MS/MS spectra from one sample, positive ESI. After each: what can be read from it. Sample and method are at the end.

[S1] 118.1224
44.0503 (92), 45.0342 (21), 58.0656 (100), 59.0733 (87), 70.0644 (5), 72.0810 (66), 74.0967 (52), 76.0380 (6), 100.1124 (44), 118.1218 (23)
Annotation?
C6H15NO, [M+H]+: N,N-Diethylethanolamine or an isomer (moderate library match). CCN(CC)CCO. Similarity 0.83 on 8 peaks.
Peak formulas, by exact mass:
44.0503: C2H6N+ (loss of C4H10O)
45.0342: C2H5O+ (loss of C4H11N)
58.0656: C3H8N+ (loss of C3H8O)
70.0644: C4H8N+ (loss of C2H8O)
72.0810: C4H10N+ (loss of C2H6O)
74.0967: C4H12N+ (loss of C2H4O)
100.1124: C6H14N+ (loss of H2O)
118.1218: precursor

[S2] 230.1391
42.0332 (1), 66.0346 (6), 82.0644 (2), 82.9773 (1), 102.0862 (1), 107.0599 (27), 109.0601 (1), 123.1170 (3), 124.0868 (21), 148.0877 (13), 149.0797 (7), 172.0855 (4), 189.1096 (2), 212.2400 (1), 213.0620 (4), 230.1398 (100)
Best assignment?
The ion is C12H16N5+. Class: Diazines.
Peak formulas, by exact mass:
42.0332: C2H4N+
66.0346: C4H4N+
82.0644: C5H8N+
107.0599: C6H7N2+
124.0868: C6H10N3+
148.0877: C8H10N3+ (loss of C4H6N2)
172.0855: C10H10N3+ (loss of C2H6N2)
230.1398: precursor

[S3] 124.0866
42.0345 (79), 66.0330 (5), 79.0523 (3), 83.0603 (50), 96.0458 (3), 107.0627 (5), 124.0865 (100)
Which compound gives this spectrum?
The ion is C6H10N3+.
Peak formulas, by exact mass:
42.0345: C2H4N+ (loss of C4H6N2)
66.0330: C4H4N+ (loss of C2H6N2)
83.0603: C4H7N2+ (loss of C2H3N)
124.0865: precursor

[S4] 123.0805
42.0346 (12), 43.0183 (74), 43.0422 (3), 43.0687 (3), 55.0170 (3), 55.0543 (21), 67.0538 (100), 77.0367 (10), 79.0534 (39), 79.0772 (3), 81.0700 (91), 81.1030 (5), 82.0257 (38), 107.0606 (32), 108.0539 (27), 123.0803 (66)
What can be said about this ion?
The ion is C8H11O+.
Peak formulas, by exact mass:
43.0183: C2H3O+ (loss of C6H8)
55.0543: C4H7+ (loss of C4H4O)
67.0538: C5H7+ (loss of C3H4O)
79.0534: C6H7+ (loss of C2H4O)
81.0700: C6H9+ (loss of C2H2O)
123.0803: precursor

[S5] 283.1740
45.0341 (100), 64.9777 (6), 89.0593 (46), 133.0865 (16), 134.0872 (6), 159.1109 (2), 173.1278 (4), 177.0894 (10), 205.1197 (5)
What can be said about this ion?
[M+H]+ of C12H26O7: Hexaethylene glycol, OCCOCCOCCOCCOCCOCCO.
Candidates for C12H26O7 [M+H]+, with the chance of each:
95% Hexaethylene glycol, OCCOCCOCCOCCOCCOCCO
5% other
Peak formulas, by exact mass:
45.0341: C2H5O+
89.0593: C4H9O2+ from *CCOCCO
133.0865: C6H13O3+ from *CCOCCOCCO

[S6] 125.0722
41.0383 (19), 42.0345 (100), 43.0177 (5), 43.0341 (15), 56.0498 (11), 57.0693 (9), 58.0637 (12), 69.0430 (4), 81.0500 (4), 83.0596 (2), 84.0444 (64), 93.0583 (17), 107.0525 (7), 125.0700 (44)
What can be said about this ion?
The ion is C6H9N2O+.
Peak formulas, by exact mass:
41.0383: C3H5+ (loss of C3H4N2O)
42.0345: C2H4N+ (loss of C4H5NO)
43.0177: C2H3O+ (loss of C4H6N2)
56.0498: C3H6N+ (loss of C3H3NO)
57.0693: C4H9+ (loss of C2N2O)
84.0444: C4H6NO+ (loss of C2H3N)
125.0700: precursor

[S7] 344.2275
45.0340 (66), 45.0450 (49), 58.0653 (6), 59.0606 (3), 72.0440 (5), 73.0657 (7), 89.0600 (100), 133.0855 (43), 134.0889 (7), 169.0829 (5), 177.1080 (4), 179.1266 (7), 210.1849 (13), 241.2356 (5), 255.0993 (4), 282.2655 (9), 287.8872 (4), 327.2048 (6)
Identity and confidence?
[M+NH4]+ of C14H30O8: heptaethylene glycol, OCCOCCOCCOCCOCCOCCOCCO.
Candidates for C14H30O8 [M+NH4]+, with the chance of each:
95% heptaethylene glycol, OCCOCCOCCOCCOCCOCCOCCO
5% other
Peak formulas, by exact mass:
45.0340: C2H5O+
73.0657: C4H9O+
89.0600: C4H9O2+ from *CCOCCO
133.0855: C6H13O3+ from *CCOCCOCCO
179.1266: C8H19O4+ from *CCOCCOCCOCCO
210.1849: C13H24NO+

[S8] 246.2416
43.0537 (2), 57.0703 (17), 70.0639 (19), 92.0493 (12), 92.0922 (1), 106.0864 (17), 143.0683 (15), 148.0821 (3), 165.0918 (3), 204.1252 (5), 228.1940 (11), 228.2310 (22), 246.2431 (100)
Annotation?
C14H32NO2+; most likely C14H31NO2 as [M+H]+. No structure assigned.
Candidates, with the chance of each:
35% 2-[decyl(2-hydroxyethyl)amino]ethanol, CCCCCCCCCCN(CCO)CCO as [M+H]+
7% Myristic acid, CCCCCCCCCCCCCC(=O)O as [M+NH4]+
58% other
Peak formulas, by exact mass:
43.0537: C3H7+
57.0703: C4H9+
70.0639: C4H8N+
106.0864: C4H12NO2+
228.2310: C14H30NO+ (loss of H2O)
246.2431: precursor

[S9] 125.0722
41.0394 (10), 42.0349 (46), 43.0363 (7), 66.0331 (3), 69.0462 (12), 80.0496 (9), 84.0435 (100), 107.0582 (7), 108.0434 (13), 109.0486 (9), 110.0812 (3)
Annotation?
The ion is C6H9N2O+.
Peak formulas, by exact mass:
41.0394: C3H5+ (loss of C3H4N2O)
42.0349: C2H4N+ (loss of C4H5NO)
80.0496: C5H6N+ (loss of CH3NO)
84.0435: C4H6NO+ (loss of C2H3N)
108.0434: C6H6NO+ (loss of NH3)

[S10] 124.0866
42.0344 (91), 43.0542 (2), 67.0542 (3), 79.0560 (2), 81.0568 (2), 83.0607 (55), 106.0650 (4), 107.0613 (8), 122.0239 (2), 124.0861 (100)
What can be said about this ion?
The ion is C6H10N3+.
Peak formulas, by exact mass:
42.0344: C2H4N+ (loss of C4H6N2)
83.0607: C4H7N2+ (loss of C2H3N)
124.0861: precursor

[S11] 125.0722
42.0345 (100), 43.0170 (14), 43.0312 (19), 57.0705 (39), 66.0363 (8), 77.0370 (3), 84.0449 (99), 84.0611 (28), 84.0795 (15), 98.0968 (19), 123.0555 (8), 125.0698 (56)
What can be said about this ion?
The ion is C6H9N2O+.
Peak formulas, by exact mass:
42.0345: C2H4N+ (loss of C4H5NO)
43.0170: C2H3O+ (loss of C4H6N2)
57.0705: C4H9+ (loss of C2N2O)
84.0449: C4H6NO+ (loss of C2H3N)
125.0698: precursor

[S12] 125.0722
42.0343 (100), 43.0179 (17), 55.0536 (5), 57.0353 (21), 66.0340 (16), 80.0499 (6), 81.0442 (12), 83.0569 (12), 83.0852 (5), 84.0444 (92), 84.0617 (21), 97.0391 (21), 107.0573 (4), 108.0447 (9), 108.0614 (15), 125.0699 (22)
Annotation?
The ion is C6H9N2O+.
Peak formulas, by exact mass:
42.0343: C2H4N+ (loss of C4H5NO)
43.0179: C2H3O+ (loss of C4H6N2)
55.0536: C4H7+ (loss of C2H2N2O)
66.0340: C4H4N+ (loss of C2H5NO)
80.0499: C5H6N+ (loss of CH3NO)
81.0442: C4H5N2+ (loss of C2H4O)
84.0444: C4H6NO+ (loss of C2H3N)
97.0391: C4H5N2O+ (loss of C2H4)
108.0447: C6H6NO+ (loss of NH3)
125.0699: precursor

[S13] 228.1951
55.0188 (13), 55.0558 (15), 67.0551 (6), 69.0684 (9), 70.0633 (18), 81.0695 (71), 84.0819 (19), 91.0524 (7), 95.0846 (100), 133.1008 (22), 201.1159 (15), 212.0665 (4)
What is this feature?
The ion is C13H26NO2+.
Peak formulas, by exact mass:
55.0188: C3H3O+
67.0551: C5H7+
81.0695: C6H9+
95.0846: C7H11+
133.1008: C10H13+ (loss of C3H13NO2)

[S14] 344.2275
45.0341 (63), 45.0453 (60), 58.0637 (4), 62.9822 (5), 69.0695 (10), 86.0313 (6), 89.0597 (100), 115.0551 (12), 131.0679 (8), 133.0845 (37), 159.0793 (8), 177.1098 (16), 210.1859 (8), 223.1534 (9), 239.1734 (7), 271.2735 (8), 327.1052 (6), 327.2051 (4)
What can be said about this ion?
[M+NH4]+ of C14H30O8: heptaethylene glycol, OCCOCCOCCOCCOCCOCCOCCO. Class: Organooxygen compounds.
Candidates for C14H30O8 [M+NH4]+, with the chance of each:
94% heptaethylene glycol, OCCOCCOCCOCCOCCOCCOCCO
6% other
Peak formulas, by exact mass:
45.0341: C2H5O+
69.0695: C5H9+
89.0597: C4H9O2+ from *CCOCCO
115.0551: C9H7+
133.0845: C6H13O3+ from *CCOCCOCCO
159.0793: C11H11O+
210.1859: C13H24NO+
223.1534: C10H23O5+ from *CCOCCOCCOCCOCCO

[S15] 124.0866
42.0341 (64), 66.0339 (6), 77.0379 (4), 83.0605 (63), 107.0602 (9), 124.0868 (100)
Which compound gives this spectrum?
The ion is C6H10N3+.
Peak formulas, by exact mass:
42.0341: C2H4N+ (loss of C4H6N2)
66.0339: C4H4N+ (loss of C2H6N2)
83.0605: C4H7N2+ (loss of C2H3N)
107.0602: C6H7N2+ (loss of NH3)
124.0868: precursor

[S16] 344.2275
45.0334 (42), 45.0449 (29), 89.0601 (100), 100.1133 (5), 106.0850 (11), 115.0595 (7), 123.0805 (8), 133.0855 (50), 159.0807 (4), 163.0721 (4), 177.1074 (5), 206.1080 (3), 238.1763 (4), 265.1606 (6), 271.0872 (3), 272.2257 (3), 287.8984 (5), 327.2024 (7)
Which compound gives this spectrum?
[M+NH4]+ of C14H30O8: heptaethylene glycol, OCCOCCOCCOCCOCCOCCOCCO. Class: Organooxygen compounds.
Candidates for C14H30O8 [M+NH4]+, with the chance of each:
95% heptaethylene glycol, OCCOCCOCCOCCOCCOCCOCCO
5% other
Peak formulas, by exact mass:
45.0334: C2H5O+
89.0601: C4H9O2+ from *CCOCCO
123.0805: C8H11O+
133.0855: C6H13O3+ from *CCOCCOCCO
327.2024: C14H31O8+ (loss of NH3)

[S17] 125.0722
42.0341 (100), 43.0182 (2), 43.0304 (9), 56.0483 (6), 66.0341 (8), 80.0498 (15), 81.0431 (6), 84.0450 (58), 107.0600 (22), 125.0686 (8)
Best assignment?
The ion is C6H9N2O+.
Peak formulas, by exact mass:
42.0341: C2H4N+ (loss of C4H5NO)
56.0483: C3H6N+ (loss of C3H3NO)
66.0341: C4H4N+ (loss of C2H5NO)
80.0498: C5H6N+ (loss of CH3NO)
84.0450: C4H6NO+ (loss of C2H3N)
107.0600: C6H7N2+ (loss of H2O)

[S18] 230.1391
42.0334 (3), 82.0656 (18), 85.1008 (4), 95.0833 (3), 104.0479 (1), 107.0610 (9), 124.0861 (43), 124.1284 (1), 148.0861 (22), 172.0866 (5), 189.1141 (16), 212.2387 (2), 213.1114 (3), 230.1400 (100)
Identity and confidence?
The ion is C12H16N5+. Class: Diazines.
Peak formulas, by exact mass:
42.0334: C2H4N+
82.0656: C5H8N+
85.1008: C6H13+
107.0610: C6H7N2+
124.0861: C6H10N3+
148.0861: C8H10N3+ (loss of C4H6N2)
172.0866: C10H10N3+ (loss of C2H6N2)
189.1141: C10H13N4+ (loss of C2H3N)
230.1400: precursor

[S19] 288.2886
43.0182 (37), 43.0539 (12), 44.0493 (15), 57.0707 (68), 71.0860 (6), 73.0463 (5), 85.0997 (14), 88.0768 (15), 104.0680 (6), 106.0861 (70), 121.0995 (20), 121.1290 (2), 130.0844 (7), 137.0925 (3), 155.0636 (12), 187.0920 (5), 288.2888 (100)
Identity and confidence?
The ion is C17H38NO2+.
Peak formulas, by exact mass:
43.0182: C2H3O+
43.0539: C3H7+
57.0707: C4H9+
71.0860: C5H11+
288.2888: precursor

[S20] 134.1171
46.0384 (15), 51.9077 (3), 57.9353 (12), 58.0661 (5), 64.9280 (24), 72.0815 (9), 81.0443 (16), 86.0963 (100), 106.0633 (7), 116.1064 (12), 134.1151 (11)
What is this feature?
C6H16NO2+; most likely C6H15NO2 as [M+H]+. No structure assigned.
Peak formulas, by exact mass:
58.0661: C3H8N+ (loss of C3H8O2)
72.0815: C4H10N+ (loss of C2H6O2)
86.0963: C5H12N+ (loss of CH4O2)
116.1064: C6H14NO+ (loss of H2O)

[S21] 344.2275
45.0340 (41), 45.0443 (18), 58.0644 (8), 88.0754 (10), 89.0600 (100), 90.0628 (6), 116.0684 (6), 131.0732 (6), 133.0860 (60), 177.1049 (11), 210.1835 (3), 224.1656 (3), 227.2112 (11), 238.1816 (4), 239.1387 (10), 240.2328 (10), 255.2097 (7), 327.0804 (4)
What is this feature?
[M+NH4]+ of C14H30O8: heptaethylene glycol, OCCOCCOCCOCCOCCOCCOCCO.
Candidates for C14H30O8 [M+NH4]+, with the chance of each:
93% heptaethylene glycol, OCCOCCOCCOCCOCCOCCOCCO
7% other
Peak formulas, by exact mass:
45.0340: C2H5O+
89.0600: C4H9O2+ from *CCOCCO
133.0860: C6H13O3+ from *CCOCCOCCO

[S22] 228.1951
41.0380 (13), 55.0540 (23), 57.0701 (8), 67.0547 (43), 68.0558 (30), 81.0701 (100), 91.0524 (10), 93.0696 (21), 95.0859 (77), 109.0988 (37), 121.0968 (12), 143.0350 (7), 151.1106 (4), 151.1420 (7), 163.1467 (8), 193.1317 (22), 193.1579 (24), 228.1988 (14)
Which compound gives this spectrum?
The ion is C13H26NO2+.
Peak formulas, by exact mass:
41.0380: C3H5+
55.0540: C4H7+
57.0701: C4H9+
67.0547: C5H7+
81.0701: C6H9+
93.0696: C7H9+
95.0859: C7H11+
163.1467: C12H19+ (loss of CH7NO2)
193.1579: C13H21O+ (loss of H2O + NH3)

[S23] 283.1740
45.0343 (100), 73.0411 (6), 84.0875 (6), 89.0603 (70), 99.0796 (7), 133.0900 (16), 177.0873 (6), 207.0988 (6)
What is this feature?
[M+H]+ of C12H26O7: Hexaethylene glycol, OCCOCCOCCOCCOCCOCCO.
Candidates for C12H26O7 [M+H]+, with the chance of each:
95% Hexaethylene glycol, OCCOCCOCCOCCOCCOCCO
5% other
Peak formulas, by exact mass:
45.0343: C2H5O+
89.0603: C4H9O2+ from *CCOCCO
99.0796: C6H11O+

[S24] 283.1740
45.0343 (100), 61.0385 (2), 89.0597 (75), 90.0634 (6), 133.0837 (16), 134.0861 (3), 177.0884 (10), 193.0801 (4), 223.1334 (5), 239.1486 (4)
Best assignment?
[M+H]+ of C12H26O7: Hexaethylene glycol, OCCOCCOCCOCCOCCOCCO.
Candidates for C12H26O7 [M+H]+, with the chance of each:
95% Hexaethylene glycol, OCCOCCOCCOCCOCCOCCO
5% other
Peak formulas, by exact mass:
45.0343: C2H5O+
89.0597: C4H9O2+ from *CCOCCO

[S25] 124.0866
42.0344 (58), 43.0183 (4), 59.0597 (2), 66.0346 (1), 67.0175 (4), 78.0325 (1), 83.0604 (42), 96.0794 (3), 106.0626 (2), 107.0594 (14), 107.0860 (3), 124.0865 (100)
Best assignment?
The ion is C6H10N3+.
Peak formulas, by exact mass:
42.0344: C2H4N+ (loss of C4H6N2)
59.0597: C2H7N2+ (loss of C4H3N)
83.0604: C4H7N2+ (loss of C2H3N)
107.0594: C6H7N2+ (loss of NH3)
124.0865: precursor

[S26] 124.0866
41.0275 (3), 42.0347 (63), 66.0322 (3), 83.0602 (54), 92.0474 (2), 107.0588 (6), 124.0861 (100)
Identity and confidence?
The ion is C6H10N3+.
Peak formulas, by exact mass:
42.0347: C2H4N+ (loss of C4H6N2)
83.0602: C4H7N2+ (loss of C2H3N)
124.0861: precursor

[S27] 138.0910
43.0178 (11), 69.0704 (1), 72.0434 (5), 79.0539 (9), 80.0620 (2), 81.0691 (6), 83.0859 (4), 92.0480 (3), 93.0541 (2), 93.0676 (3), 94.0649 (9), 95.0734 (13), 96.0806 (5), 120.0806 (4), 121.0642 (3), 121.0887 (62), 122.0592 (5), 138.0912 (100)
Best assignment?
C8H12NO+; most likely C8H11NO as [M+H]+. No structure assigned.
Candidates, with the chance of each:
25% 2,4,6-Trimethylpyridine 1-oxide, Cc1cc(C)[n+]([O-])c(C)c1 as [M+H]+
13% 1-hydroxy-2,4,5-trimethylpyridin-1-ium, Cc1cc(C)[n+](O)cc1C as [M]+
9% 1-hydroxy-2,3,6-trimethylpyridin-1-ium, Cc1ccc(C)[n+](O)c1C as [M]+
7% 1-hydroxy-2,3,4-trimethylpyridin-1-ium, Cc1cc[n+](O)c(C)c1C as [M]+
4% 2,3,5-trimethyl-1-oxidopyridin-1-ium, Cc1cc(C)c(C)[n+]([O-])c1 as [M+H]+
42% other
Peak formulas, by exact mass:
43.0178: C2H3O+ (loss of C6H9N)
72.0434: C3H6NO+ (loss of C5H6)
79.0539: C6H7+ (loss of C2H5NO)
81.0691: C6H9+ (loss of C2H3NO)
83.0859: C6H11+ (loss of C2HNO)
94.0649: C6H8N+ (loss of C2H4O)
96.0806: C6H10N+ (loss of C2H2O)
120.0806: C8H10N+ (loss of H2O)
121.0642: C8H9O+ (loss of NH3)
121.0887: C8H11N+•
122.0592: C7H8NO+ (loss of CH4)
138.0912: precursor

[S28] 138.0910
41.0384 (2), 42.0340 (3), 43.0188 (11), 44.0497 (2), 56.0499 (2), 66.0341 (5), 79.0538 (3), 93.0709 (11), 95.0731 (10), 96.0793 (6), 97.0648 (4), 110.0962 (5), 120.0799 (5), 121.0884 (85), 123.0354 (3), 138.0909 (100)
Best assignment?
C8H12NO+; most likely C8H11NO as [M+H]+. No structure assigned.
Candidates, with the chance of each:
25% 2,4,6-Trimethylpyridine 1-oxide, Cc1cc(C)[n+]([O-])c(C)c1 as [M+H]+
13% 1-hydroxy-2,4,5-trimethylpyridin-1-ium, Cc1cc(C)[n+](O)cc1C as [M]+
9% 1-hydroxy-2,3,6-trimethylpyridin-1-ium, Cc1ccc(C)[n+](O)c1C as [M]+
7% 1-hydroxy-2,3,4-trimethylpyridin-1-ium, Cc1cc[n+](O)c(C)c1C as [M]+
4% 2,3,5-trimethyl-1-oxidopyridin-1-ium, Cc1cc(C)c(C)[n+]([O-])c1 as [M+H]+
42% other
Peak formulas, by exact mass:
42.0340: C2H4N+ (loss of C6H8O)
43.0188: C2H3O+ (loss of C6H9N)
66.0341: C4H4N+ (loss of C4H8O)
97.0648: C6H9O+ (loss of C2H3N)
110.0962: C7H12N+ (loss of CO)
120.0799: C8H10N+ (loss of H2O)
121.0884: C8H11N+•
138.0909: precursor

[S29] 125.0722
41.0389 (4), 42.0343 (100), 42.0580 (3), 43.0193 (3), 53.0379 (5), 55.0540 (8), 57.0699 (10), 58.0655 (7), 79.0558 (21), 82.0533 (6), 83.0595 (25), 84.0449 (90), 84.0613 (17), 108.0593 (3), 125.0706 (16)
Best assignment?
The ion is C6H9N2O+.
Peak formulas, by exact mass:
41.0389: C3H5+ (loss of C3H4N2O)
42.0343: C2H4N+ (loss of C4H5NO)
53.0379: C4H5+ (loss of C2H4N2O)
55.0540: C4H7+ (loss of C2H2N2O)
57.0699: C4H9+ (loss of C2N2O)
58.0655: C3H8N+ (loss of C3HNO)
83.0595: C4H7N2+ (loss of C2H2O)
84.0449: C4H6NO+ (loss of C2H3N)
125.0706: precursor

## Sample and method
Organism: Homo sapiens
MS platform: 6545 Q-TOF LC/MS
Study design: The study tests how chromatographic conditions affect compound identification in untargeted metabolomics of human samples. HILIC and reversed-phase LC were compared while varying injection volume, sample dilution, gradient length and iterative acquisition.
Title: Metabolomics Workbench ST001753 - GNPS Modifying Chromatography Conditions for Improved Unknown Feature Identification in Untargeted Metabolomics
